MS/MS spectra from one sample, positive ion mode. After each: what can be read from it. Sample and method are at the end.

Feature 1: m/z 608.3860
[608.3831,76] = precursor, [604.9128,4], [592.3510,25] = C25H54NO14+ (CH4 lost), [591.3550,99] = C26H55O14+ (NH3 lost), [591.2853,7],
[573.3560,18], [552.6285,10], [541.6373,17], [539.6071,17], [512.8873,8],
[504.3055,6], [441.2640,10], [426.8716,11], [412.2124,5], [401.2629,9],
[398.2475,8], [371.2386,8], [354.2185,8], [353.2128,8], [309.1732,13] = C20H23NO2+•,
[302.8569,16], [265.1623,12], [264.1564,7], [221.1391,25] = C10H21O5+, [195.9556,10],
[177.1103,76], [147.0636,5], [138.0512,10], [133.0856,52] = C6H13O3+, [131.0722,31],
[107.0665,20], [90.0637,19], [89.0606,100] = C4H9O2+
Which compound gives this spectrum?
Ion formula C26H58NO14+; adduct and structure open. (p = 0.97). It comes off at 1.9 min.

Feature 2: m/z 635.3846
[635.3840,25] = precursor, [371.2268,7] = C16H35O9+, [327.2038,5], [317.1513,4] = C22H21O2+, [283.1766,12] = C12H27O7+,
[265.1654,6] = C12H25O6+, [219.1157,8] = C17H15+, [179.1220,5], [177.1115,54] = C8H17O4+, [135.0941,4],
[134.0894,12], [133.0853,69] = C6H13O3+, [107.0689,11], [90.0627,11], [89.0595,100] = C4H9O2+,
[87.0404,6]
What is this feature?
Ion formula C28H59O15+; adduct and structure open. (p = 0.99). It comes off at 2.2 min.

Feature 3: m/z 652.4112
[652.4109,72] = precursor, [636.3724,17], [635.4562,5], [635.3843,100] = C28H59O15+ (NH3 lost), [591.3743,9],
[591.3220,7], [549.2888,5], [547.3348,9], [529.3192,9], [522.0648,7],
[489.0845,5], [488.3944,5] = C27H54NO6+, [485.2979,8], [440.2549,6], [417.8012,5],
[353.2112,10] = C23H29O3+, [328.2018,5], [318.1157,5], [318.0197,6], [313.8871,6],
[309.1873,12], [265.1637,12] = C12H25O6+, [239.1581,5], [221.1401,28] = C13H19NO2+•, [178.1157,12],
[177.1107,84], [175.0958,6] = C8H15O4+, [142.0578,5], [133.0856,74] = C6H13O3+, [131.0693,13] = C6H11O3+,
[119.0676,5], [103.0383,10] = C4H7O3+, [91.0653,5], [90.0629,5], [89.0596,77] = C4H9O2+,
[87.0423,11]
Best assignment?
Ion formula C28H62NO15+; adduct and structure open. (p = 1.00). It comes off at 2.2 min.

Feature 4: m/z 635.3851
[635.3862,17] = precursor, [265.1651,6] = C12H25O6+, [221.1347,6], [177.1112,62] = C8H17O4+, [175.0969,4] = C8H15O4+,
[134.0898,12], [133.0858,100] = C6H13O3+, [131.0685,8], [89.0595,73] = C4H9O2+, [87.0450,9] = C4H7O2+
Annotation?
Ion formula C28H59O15+; adduct and structure open. (p = 1.00). It comes off at 2.3 min.

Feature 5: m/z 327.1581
[327.1597,28] = precursor, [312.1386,4], [295.1337,21] = C19H19O3+ (CH4O lost), [189.0899,4] = C12H13O2+, [175.0779,4],
[164.0778,6], [163.0749,33] = C10H11O2+, [157.0651,4] = C11H9O+, [155.0574,6], [151.0724,12],
[143.0923,5], [138.0636,15], [137.0596,100] = C8H9O2+, [135.0751,4], [133.0645,12] = C9H9O+,
[131.0502,12], [122.0352,24] = C7H6O2+•, [115.0536,9] = C9H7+
Identity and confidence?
Ion formula C20H23O4+; adduct and structure open. (p = 1.00). It comes off at 2.7 min.
Chance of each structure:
30% Secoisolariciresinol, COc1cc(CC(CO)C(CO)Cc2ccc(O)c(OC)c2)ccc1O as [M+H-2H2O]+
3% COc1ccc2c(c1)CC(C1COc3ccc(OC)cc3C1)CO2 as [M+H]+
67% not listed

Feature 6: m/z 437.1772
[437.1776,100] = precursor, [435.2206,3], [416.2541,3], [381.1921,4], [379.1735,8],
[378.1648,10], [377.1575,46] = C18H26NaO7+ (C2H4O2 lost), [357.2434,3], [317.1390,6] = C18H21O5+, [295.1594,6],
[290.0996,2], [257.1151,5] = C14H18NaO3+, [238.1507,3], [235.1320,18] = C14H19O3+, [195.0547,3],
[187.1499,4], [177.1274,5] = C12H17O+, [175.1114,15] = C12H15O+, [157.0977,5], [149.0589,3] = C9H9O2+,
[143.1099,4], [142.0781,7] = C11H10+•, [141.0706,4] = C11H9+, [135.0874,3], [133.0977,8],
[131.0843,5] = C10H11+, [129.0700,4] = C10H9+, [123.0797,3] = C8H11O+, [121.0639,3] = C8H9O+, [119.0871,4],
[119.0246,2], [115.0522,5], [111.0489,3], [85.0610,3], [83.0481,3] = C5H7O+,
[79.0547,3] = C6H7+
Which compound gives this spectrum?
Ion C20H30NaO9+, likely [M+Na]+ of C20H30O9; structure open. Class: Carboxylic acids and derivatives. (p = 0.91). It comes off at 2.9 min.
Chance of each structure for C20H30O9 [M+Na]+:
11% C=C(CCOC(C)=O)CC1CC(OC(C)=O)C(OC(C)=O)C(CCOC(C)=O)O1
9% CC(=O)OC(C)CC(CC(CC1CC2CC(CC(=O)O2)O1)OC(C)=O)OC(C)=O (in silico)
5% CC(=O)OC(C)CC(CC(CC1CC(OC(C)=O)C=CO1)OC(C)=O)OC(C)=O (in silico)
4% C=CC(CC(COC(C)=O)OC(C)=O)OC(C=C)CC(COC(C)=O)OC(C)=O
71% not listed

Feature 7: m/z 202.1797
[202.1801,100] = precursor, [185.1715,5], [184.1685,38] = C11H22NO+ (H2O lost), [177.9684,2], [174.1861,35] = C10H24NO+ (CO lost),
[174.1168,3], [133.0655,2]
What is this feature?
Ion C11H24NO2+, likely [M+H]+ of C11H23NO2; structure open. (p = 0.87). It comes off at 3.1 min.

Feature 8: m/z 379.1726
[379.1702,100] = precursor, [377.2170,5], [361.2381,3], [359.2023,3], [330.7231,4],
[321.1693,22] = C18H25O5+ (H3NaO2 lost), [320.1521,8], [319.1520,54] = C16H24NaO5+ (C2H4O2 lost), [314.1022,4], [301.1670,5],
[298.1749,5], [259.1288,8] = C14H20NaO3+, [237.1490,39] = C14H21O3+, [233.1543,4] = C15H21O2+, [227.2040,4],
[197.1513,4] = C10H22NaO2+, [197.0563,4], [178.0701,3], [177.1253,23] = C10H18NaO+, [169.1208,6] = C8H18NaO2+,
[161.1286,5], [143.1006,4], [141.0859,3], [135.1165,11] = C10H15+, [133.0967,4],
[122.1035,5], [121.1012,30] = C9H13+, [117.0696,6] = C9H9+, [108.0843,4], [107.0877,5],
[107.0509,3], [105.0680,5], [105.0455,5], [93.0709,5], [91.0504,3],
[79.0538,4] = C6H7+
Best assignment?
Ion C18H28NaO7+, likely [M+Na]+ of C18H28O7; structure open. (p = 0.93). It comes off at 3.1 min.

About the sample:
Source: Homo sapiens
Acquired on: maXis
Study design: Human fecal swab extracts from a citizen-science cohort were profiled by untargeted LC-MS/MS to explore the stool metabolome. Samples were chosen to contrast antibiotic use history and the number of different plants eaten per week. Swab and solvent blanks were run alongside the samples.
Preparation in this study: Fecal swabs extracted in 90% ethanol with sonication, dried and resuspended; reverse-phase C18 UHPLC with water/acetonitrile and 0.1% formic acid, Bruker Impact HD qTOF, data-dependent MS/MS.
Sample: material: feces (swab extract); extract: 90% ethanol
Dataset: AMG 500 09202016
